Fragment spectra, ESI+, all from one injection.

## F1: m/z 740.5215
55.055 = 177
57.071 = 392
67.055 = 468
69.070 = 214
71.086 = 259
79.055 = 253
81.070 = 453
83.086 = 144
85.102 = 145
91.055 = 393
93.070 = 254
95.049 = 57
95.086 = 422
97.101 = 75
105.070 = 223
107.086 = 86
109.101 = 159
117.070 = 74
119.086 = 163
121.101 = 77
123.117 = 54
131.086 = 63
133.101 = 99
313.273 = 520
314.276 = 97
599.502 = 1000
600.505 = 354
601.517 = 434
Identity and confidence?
Level 3: PE 36:4 | C41H74NO8P | [M+H]+. Sum composition; the individual chains are not resolved. RT = 4.7 min.
Assigned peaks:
- 133.101 C10H13+
- 131.086 C10H11+
- 123.117 C9H15+
- 121.101 C9H13+
- 119.086 C9H11+
- 117.070 C9H9+
- 109.101 C8H13+
- 107.086 C8H11+
- 105.070 C8H9+
- 97.101 C7H13+
- 95.086 C7H11+
- 95.049 C6H7O+
- 93.070 C7H9+
- 91.055 C7H7+
- 85.102 C6H13+
- 83.086 C6H11+
- 81.070 C6H9+
- 79.055 C6H7+
- 71.086 C5H11+
- 69.070 C5H9+
- 67.055 C5H7+
- 57.071 C4H9+
- 55.055 C4H7+

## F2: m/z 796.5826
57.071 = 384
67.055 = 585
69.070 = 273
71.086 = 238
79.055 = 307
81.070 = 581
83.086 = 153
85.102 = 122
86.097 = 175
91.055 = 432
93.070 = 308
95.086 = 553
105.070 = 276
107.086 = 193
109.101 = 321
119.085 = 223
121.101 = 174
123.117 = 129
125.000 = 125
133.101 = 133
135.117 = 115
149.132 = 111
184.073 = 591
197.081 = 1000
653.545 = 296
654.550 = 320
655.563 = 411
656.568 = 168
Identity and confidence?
Precursor ion composition C45H83NO8P+; no structure assigned. RT = 4.7 min.
Assigned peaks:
- 197.081 C10H13O4+
- 184.073 C5H15NO4P+
- 149.132 C11H17+
- 135.117 C10H15+
- 133.101 C10H13+
- 125.000 C2H6O4P+
- 123.117 C9H15+
- 121.101 C9H13+
- 119.085 C9H11+
- 109.101 C8H13+
- 107.086 C8H11+
- 105.070 C8H9+
- 95.086 C7H11+
- 93.070 C7H9+
- 91.055 C7H7+
- 86.097 C5H12N+
- 85.102 C6H13+
- 83.086 C6H11+
- 81.070 C6H9+
- 79.055 C6H7+
- 71.086 C5H11+
- 69.070 C5H9+
- 67.055 C5H7+
- 57.071 C4H9+

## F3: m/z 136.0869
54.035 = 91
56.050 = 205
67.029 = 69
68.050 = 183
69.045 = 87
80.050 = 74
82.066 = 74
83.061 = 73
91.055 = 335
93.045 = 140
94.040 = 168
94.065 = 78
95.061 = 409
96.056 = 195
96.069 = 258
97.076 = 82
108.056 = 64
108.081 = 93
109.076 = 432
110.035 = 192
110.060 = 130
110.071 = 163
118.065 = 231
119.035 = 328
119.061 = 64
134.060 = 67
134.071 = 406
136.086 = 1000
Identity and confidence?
Composition C7H10N3+; not identified further. Estimated probability 0.98. RT = 4.4 min.
Assigned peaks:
- 136.086 C7H10N3+ (precursor)
- 119.061 C7H7N2+
- 110.071 C5H8N3+
- 109.076 C6H9N2+
- 108.056 C5H6N3+
- 97.076 C5H9N2+
- 96.056 C4H6N3+
- 95.061 C5H7N2+
- 94.065 C6H8N+
- 94.040 C4H4N3+
- 93.045 C5H5N2+
- 83.061 C4H7N2+
- 82.066 C5H8N+
- 80.050 C5H6N+
- 69.045 C3H5N2+
- 68.050 C4H6N+
- 67.029 C3H3N2+
- 56.050 C3H6N+
- 54.035 C3H4N+

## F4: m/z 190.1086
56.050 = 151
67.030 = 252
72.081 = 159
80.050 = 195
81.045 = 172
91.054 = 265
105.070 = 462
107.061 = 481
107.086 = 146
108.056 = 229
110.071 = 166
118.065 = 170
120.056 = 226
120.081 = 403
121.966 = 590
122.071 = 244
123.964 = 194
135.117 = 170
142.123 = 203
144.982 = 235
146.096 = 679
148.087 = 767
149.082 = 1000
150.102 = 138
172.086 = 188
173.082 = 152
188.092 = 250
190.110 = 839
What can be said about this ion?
Composition C9H12N5+; not identified further. Estimated probability 0.92. RT = 4.5 min.
Assigned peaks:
- 190.110 C9H12N5+ (precursor)
- 173.082 C9H9N4+
- 150.102 C8H12N3+
- 149.082 C7H9N4+
- 148.087 C8H10N3+
- 122.071 C6H8N3+
- 120.056 C6H6N3+
- 110.071 C5H8N3+
- 108.056 C5H6N3+
- 107.061 C6H7N2+
- 81.045 C4H5N2+
- 80.050 C5H6N+
- 67.030 C3H3N2+
- 56.050 C3H6N+

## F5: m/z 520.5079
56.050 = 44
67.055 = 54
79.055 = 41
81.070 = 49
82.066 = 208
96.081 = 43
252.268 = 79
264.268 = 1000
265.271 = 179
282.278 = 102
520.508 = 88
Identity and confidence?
ceramide; Cer 18:1;O2/16:0; C34H67NO3; [M+H-H2O]+. RT = 4.2 min.
Assigned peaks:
- 520.508 C34H66NO2+ (precursor)
- 96.081 C6H10N+
- 82.066 C5H8N+
- 81.070 C6H9+
- 79.055 C6H7+
- 67.055 C5H7+
- 56.050 C3H6N+

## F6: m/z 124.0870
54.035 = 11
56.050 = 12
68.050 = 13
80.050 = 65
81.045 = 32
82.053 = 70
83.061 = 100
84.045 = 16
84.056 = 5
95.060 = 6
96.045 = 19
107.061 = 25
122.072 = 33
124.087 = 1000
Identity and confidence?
Composition C6H10N3+; not identified further. Likely class: Diazines. Estimated probability 1.00. RT = 4.7 min.
Assigned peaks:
- 124.087 C6H10N3+ (precursor)
- 107.061 C6H7N2+
- 95.060 C5H7N2+
- 83.061 C4H7N2+
- 81.045 C4H5N2+
- 80.050 C5H6N+
- 68.050 C4H6N+
- 56.050 C3H6N+
- 54.035 C3H4N+

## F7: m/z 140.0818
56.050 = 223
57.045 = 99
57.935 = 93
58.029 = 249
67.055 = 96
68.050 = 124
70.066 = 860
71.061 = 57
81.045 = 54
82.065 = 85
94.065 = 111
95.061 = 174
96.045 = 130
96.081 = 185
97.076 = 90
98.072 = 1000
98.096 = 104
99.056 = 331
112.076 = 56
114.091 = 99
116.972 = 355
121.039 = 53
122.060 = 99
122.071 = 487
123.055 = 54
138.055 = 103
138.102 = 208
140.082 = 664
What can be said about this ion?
Composition C6H10N3O+; not identified further. Estimated probability 1.00. RT = 4.2 min.
Assigned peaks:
- 140.082 C6H10N3O+ (precursor)
- 123.055 C6H7N2O+
- 122.071 C6H8N3+
- 99.056 C4H7N2O+
- 98.072 C4H8N3+
- 97.076 C5H9N2+
- 96.045 C5H6NO+
- 95.061 C5H7N2+
- 82.065 C5H8N+
- 81.045 C4H5N2+
- 71.061 C3H7N2+
- 70.066 C4H8N+
- 68.050 C4H6N+
- 67.055 C5H7+
- 58.029 C2H4NO+
- 57.045 C2H5N2+
- 56.050 C3H6N+

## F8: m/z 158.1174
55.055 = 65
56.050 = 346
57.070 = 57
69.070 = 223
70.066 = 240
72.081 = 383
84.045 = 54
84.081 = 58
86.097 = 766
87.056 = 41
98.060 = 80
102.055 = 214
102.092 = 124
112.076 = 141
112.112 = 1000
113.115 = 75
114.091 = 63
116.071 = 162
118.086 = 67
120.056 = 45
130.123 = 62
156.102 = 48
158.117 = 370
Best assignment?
Ion C8H16NO2+, likely [M+H]+ of C8H15NO2; structure open. Estimated probability 0.86. RT = 4.3 min.
Chance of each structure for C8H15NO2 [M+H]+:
- 2-(ethenylamino)-4-methylpentanoic acid, C=CNC(CC(C)C)C(=O)O, p=13%
- 2-methyl-4-(2-methylpropyl)-1,3-oxazolidin-5-one, CC(C)CC1NC(C)OC1=O, p=4%
- other, p=83%
Assigned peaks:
- 158.117 C8H16NO2+ (precursor)
- 130.123 C7H16NO+
- 118.086 C5H12NO2+
- 116.071 C5H10NO2+
- 114.091 C6H12NO+
- 112.112 C7H14N+
- 112.076 C6H10NO+
- 102.092 C5H12NO+
- 102.055 C4H8NO2+
- 98.060 C5H8NO+
- 86.097 C5H12N+
- 84.081 C5H10N+
- 84.045 C4H6NO+
- 72.081 C4H10N+
- 70.066 C4H8N+
- 69.070 C5H9+
- 57.070 C4H9+
- 56.050 C3H6N+
- 55.055 C4H7+

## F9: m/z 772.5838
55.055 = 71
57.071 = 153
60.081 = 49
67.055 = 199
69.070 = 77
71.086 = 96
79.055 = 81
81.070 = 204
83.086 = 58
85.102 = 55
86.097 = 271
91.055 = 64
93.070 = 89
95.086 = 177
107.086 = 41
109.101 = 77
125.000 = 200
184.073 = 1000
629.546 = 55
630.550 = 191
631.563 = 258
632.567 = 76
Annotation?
Composition C43H83NO8P+; not identified further. Likely class: Glycerophospholipids. Estimated probability 0.99. RT = 4.5 min.
Assigned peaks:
- 184.073 C5H15NO4P+
- 125.000 C2H6O4P+
- 109.101 C8H13+
- 107.086 C8H11+
- 95.086 C7H11+
- 93.070 C7H9+
- 91.055 C7H7+
- 86.097 C5H12N+
- 85.102 C6H13+
- 83.086 C6H11+
- 81.070 C6H9+
- 79.055 C6H7+
- 71.086 C5H11+
- 69.070 C5H9+
- 67.055 C5H7+
- 60.081 C3H10N+
- 57.071 C4H9+
- 55.055 C4H7+

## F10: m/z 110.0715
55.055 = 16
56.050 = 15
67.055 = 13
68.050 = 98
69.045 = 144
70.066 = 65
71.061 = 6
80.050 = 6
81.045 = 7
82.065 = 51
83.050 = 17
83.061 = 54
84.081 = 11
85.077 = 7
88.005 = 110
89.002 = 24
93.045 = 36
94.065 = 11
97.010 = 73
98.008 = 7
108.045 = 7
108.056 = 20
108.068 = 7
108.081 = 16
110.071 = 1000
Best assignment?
Composition C5H8N3+; not identified further. Estimated probability 0.99. RT = 4.8 min.
Assigned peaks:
- 110.071 C5H8N3+ (precursor)
- 93.045 C5H5N2+
- 83.061 C4H7N2+
- 81.045 C4H5N2+
- 71.061 C3H7N2+
- 70.066 C4H8N+
- 69.045 C3H5N2+
- 68.050 C4H6N+
- 56.050 C3H6N+
- 55.055 C4H7+

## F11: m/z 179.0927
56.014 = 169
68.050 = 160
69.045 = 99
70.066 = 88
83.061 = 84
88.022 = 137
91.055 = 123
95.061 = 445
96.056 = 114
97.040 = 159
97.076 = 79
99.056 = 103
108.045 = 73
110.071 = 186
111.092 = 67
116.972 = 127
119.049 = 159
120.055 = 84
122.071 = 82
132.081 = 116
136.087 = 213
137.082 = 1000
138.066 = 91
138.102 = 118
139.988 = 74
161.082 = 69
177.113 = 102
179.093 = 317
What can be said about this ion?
Composition C8H11N4O+; not identified further. Estimated probability 0.97. RT = 4.8 min.
Assigned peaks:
- 179.093 C8H11N4O+ (precursor)
- 161.082 C8H9N4+
- 138.066 C6H8N3O+
- 137.082 C6H9N4+
- 136.087 C7H10N3+
- 122.071 C6H8N3+
- 120.055 C6H6N3+
- 111.092 C6H11N2+
- 110.071 C5H8N3+
- 108.045 C6H6NO+
- 99.056 C4H7N2O+
- 97.076 C5H9N2+
- 97.040 C4H5N2O+
- 96.056 C4H6N3+
- 95.061 C5H7N2+
- 83.061 C4H7N2+
- 70.066 C4H8N+
- 69.045 C3H5N2+
- 68.050 C4H6N+
- 56.014 C2H2NO+

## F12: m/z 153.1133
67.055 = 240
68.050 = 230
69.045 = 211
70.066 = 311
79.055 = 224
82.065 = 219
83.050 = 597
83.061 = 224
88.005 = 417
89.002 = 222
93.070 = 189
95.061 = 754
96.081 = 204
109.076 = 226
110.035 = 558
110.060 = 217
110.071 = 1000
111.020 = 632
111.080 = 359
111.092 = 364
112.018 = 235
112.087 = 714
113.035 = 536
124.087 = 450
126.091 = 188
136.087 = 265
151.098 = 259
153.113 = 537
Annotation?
Composition C7H13N4+; not identified further. Estimated probability 0.98. RT = 4.2 min.
Assigned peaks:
- 153.113 C7H13N4+ (precursor)
- 136.087 C7H10N3+
- 124.087 C6H10N3+
- 112.087 C5H10N3+
- 111.092 C6H11N2+
- 110.071 C5H8N3+
- 109.076 C6H9N2+
- 96.081 C6H10N+
- 95.061 C5H7N2+
- 83.061 C4H7N2+
- 82.065 C5H8N+
- 70.066 C4H8N+
- 69.045 C3H5N2+
- 68.050 C4H6N+
- 67.055 C5H7+

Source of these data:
Mass spectrometer: Q Exactive Plus
This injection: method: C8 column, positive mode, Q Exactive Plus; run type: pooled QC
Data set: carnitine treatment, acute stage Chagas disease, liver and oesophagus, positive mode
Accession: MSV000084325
